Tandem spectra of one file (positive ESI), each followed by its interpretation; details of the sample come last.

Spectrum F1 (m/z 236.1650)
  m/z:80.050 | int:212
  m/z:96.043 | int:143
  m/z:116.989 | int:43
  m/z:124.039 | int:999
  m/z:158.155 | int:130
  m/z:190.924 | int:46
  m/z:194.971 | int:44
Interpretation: Ion C14H22NO2+, likely [M+H]+ of C14H21NO2; structure open. (p = 0.97). tR 241 s.
Candidates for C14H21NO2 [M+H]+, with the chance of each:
  octan-2-yl pyridine-4-carboxylate, CCCCCCC(C)OC(=O)c1ccncc1 (12%)
  none of these (88%)

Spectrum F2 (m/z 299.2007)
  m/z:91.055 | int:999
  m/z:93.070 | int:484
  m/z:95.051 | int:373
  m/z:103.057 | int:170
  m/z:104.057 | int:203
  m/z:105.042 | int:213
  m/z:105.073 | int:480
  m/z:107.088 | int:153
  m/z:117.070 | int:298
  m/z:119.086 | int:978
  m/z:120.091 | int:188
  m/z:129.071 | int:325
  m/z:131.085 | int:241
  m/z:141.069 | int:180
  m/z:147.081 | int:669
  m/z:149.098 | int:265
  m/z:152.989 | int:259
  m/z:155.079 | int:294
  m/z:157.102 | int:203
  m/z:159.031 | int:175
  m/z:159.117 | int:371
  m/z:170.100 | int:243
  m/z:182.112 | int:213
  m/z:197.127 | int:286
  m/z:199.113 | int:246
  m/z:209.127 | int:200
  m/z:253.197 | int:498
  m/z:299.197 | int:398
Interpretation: The ion is C20H27O2+. (p = 0.98). tR 206 s.

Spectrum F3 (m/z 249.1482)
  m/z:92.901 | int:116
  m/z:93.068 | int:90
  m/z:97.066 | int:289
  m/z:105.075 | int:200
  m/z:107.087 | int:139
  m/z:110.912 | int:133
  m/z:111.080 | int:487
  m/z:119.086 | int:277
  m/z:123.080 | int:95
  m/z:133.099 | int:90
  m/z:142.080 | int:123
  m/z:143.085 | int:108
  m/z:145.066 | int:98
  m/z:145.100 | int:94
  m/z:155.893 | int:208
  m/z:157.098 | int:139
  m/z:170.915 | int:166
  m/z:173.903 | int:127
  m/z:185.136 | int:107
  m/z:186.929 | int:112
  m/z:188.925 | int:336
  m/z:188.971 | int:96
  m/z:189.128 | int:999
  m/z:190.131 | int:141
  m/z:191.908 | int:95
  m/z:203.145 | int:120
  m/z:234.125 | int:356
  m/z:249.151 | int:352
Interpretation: The ion is C15H21O3+. (p = 0.99). tR 180 s.
Candidates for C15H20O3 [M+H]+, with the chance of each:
  C=C1C(=O)OC2CC(C)C(CCC(C)=O)=CCC12 (22%)
  none of these (78%)

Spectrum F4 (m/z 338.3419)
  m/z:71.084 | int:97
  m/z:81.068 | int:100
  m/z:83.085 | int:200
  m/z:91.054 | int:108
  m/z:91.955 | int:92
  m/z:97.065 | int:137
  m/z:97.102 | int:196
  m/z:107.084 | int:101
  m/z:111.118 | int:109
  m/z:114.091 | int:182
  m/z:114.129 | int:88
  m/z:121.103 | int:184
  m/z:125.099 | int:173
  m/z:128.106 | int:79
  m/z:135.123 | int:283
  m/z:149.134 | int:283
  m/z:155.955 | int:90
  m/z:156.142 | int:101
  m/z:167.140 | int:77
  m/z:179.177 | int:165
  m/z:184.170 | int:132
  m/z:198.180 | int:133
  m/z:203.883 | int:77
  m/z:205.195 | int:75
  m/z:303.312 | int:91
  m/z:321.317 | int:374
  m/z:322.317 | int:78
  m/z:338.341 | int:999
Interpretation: The ion is C22H44NO+. (p = 0.98). tR 320 s.

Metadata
Acquired on: Maxis II HD Bruker q-TOF
This injection: run type: standard
Dataset: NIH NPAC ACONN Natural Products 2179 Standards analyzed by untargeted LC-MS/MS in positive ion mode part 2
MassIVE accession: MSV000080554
